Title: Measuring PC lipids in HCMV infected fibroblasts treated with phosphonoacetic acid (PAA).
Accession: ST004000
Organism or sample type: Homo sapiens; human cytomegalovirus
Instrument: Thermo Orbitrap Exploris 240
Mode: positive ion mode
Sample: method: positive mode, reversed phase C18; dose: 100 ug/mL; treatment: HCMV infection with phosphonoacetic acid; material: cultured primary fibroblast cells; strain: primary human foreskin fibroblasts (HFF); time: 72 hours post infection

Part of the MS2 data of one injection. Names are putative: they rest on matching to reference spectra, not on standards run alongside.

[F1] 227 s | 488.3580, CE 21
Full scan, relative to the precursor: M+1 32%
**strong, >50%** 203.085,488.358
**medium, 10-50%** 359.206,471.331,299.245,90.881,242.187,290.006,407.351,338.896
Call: Main product ions: 471.331 C26H47O7+, 359.206 C18H31O7+, 203.085 C16H11+. Level 4: C26H46O7 | [M+NH4]+.

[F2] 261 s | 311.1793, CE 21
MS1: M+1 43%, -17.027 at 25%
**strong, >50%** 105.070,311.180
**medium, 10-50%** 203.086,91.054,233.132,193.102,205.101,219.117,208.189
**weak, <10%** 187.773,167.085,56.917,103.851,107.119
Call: Fragments: 233.132 C18H17+, 203.086 C16H11+, 105.070 C8H9+, 91.054 C7H7+. Formula only (level 4): ion C24H23+; adduct uncertain.

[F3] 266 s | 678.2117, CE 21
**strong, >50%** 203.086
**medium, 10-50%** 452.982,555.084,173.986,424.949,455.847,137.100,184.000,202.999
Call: Formula only (level 4): C33H30F3N7O4S, [M+H]+.

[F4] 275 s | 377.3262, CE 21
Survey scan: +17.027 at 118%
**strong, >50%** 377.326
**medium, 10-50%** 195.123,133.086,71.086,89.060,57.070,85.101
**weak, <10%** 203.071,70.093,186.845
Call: Peaks explained: 195.123 C8H19O5+, 85.101 C6H13+, 71.086 C5H11+, 57.070 C4H9+. Ion formula C21H45O5+; adduct and structure open. Class: Organooxygen compounds.

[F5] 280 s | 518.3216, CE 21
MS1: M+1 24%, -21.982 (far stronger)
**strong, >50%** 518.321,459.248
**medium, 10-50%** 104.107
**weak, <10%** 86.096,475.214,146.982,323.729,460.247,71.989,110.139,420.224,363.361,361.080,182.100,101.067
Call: Main product ions: 459.248 C21H41NaO7P+, 104.107 C5H14NO+. Ion formula C24H50NNaO7P+; adduct and structure open.

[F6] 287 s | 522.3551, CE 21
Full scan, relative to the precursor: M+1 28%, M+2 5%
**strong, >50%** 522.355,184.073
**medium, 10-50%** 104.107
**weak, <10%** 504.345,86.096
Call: Assigned ions: 184.073 C5H15NO4P+, 104.107 C5H14NO+. Fragments are those of a lysophosphatidylcholine. Mass fits LPC 18:1, C26H52NO7P, as [M+H]+. Double-bond position and branching are not determined.

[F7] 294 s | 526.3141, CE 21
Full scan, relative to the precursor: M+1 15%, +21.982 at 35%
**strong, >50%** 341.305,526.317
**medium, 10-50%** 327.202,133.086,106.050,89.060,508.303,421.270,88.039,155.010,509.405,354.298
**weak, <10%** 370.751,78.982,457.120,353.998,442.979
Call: Main product ions: 421.270 C21H42O6P+, 341.305 C21H41O3+, 133.086 C6H13O3+, 106.050 C3H8NO3+. Tentative: LPS 18:0 (C24H48NO9P, [M+H]+).

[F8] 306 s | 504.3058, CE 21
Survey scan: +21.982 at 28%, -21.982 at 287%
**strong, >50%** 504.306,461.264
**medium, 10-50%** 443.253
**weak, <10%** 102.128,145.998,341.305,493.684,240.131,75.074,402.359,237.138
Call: Main product ions: 461.264 C21H43NaO7P+, 443.253 C21H41NaO6P+, 102.128 C6H16N+. Lipid LPE 18:0 (C23H48NO7P, [M+Na]+); chains and positions are not fixed.

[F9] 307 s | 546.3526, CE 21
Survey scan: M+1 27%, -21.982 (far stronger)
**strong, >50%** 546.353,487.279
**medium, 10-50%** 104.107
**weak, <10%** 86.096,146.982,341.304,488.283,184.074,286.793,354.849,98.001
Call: Peaks explained: 487.279 C23H45NaO7P+, 104.107 C5H14NO+, 86.096 C5H12N+. C26H54NO7P, seen as [M+Na]+: LPC 18:0. Branching and the place of the chain on the backbone are not determined.

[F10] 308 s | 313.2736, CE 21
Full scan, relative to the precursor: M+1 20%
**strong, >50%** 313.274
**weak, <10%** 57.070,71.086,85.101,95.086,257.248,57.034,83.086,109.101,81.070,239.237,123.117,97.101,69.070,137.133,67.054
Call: Fragment formulas: 71.086 C5H11+, 57.070 C4H9+. Ion formula C19H37O3+; adduct and structure open. Class: Glycerolipids. Possibly formed in the source.

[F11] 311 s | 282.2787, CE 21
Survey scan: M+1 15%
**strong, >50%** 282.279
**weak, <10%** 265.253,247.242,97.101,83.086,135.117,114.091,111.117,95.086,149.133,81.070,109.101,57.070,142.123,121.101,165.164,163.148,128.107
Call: The precursor loses H3N (ammonia) to 265.253. [M+H]+ of C18H35NO. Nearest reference: FA 18:1 amide; the fit is partial. The chain is known only by its carbons and double bonds.

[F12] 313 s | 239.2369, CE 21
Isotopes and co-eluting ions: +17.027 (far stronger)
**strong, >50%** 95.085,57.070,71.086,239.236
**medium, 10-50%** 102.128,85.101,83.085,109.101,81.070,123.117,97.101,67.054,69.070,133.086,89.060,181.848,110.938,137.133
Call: Assigned ions: 109.101 C8H13+, 95.085 C7H11+, 85.101 C6H13+, 83.085 C6H11+, 71.086 C5H11+, 57.070 C4H9+. Ion formula C16H31O+; adduct and structure open.

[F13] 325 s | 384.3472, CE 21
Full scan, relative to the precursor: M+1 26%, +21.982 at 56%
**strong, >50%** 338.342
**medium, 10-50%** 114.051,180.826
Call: Ion formula C23H46NO3+; adduct and structure open.

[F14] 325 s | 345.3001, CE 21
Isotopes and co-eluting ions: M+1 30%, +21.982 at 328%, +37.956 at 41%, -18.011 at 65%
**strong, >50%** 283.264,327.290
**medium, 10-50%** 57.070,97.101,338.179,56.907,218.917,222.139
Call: Ion formula probably C20H41O4+.

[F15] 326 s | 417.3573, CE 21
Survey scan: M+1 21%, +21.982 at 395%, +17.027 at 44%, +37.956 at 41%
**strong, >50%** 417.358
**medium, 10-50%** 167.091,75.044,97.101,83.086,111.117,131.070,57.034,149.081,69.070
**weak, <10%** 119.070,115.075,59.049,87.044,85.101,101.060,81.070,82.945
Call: Assigned ions: 167.091 C6H15O5+, 131.070 C6H11O3+, 111.117 C8H15+, 97.101 C7H13+, 83.086 C6H11+, 75.044 C3H7O2+. Ion formula probably C24H49O5+.

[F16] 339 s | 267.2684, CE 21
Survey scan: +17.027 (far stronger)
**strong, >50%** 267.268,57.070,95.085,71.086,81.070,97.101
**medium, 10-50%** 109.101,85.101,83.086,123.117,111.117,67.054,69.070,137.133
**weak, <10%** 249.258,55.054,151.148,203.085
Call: Assigned ions: 95.085 C7H11+, 57.070 C4H9+. Ion formula C18H35O+; adduct and structure open. Possibly formed in the source.

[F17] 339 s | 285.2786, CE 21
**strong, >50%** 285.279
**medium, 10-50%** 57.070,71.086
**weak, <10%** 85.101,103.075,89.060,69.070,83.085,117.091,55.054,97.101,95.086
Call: Fragment formulas: 71.086 C5H11+, 57.070 C4H9+. Ion formula C18H37O2+; adduct and structure open. Possibly formed in the source.

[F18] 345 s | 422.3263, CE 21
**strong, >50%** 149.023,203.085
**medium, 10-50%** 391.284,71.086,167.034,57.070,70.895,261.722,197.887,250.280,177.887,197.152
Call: Ion formula C25H44NO4+; adduct and structure open.

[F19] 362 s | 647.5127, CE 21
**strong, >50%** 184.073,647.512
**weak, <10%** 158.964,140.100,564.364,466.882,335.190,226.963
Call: sphingomyelin; SM 30:1;O2; C35H71N2O6P; [M+H]+.

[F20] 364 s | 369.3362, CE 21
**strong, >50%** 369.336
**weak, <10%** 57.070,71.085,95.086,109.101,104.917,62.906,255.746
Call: Peaks explained: 109.101 C8H13+, 95.086 C7H11+, 71.085 C5H11+, 57.070 C4H9+. Ion formula C23H45O3+; adduct and structure open.
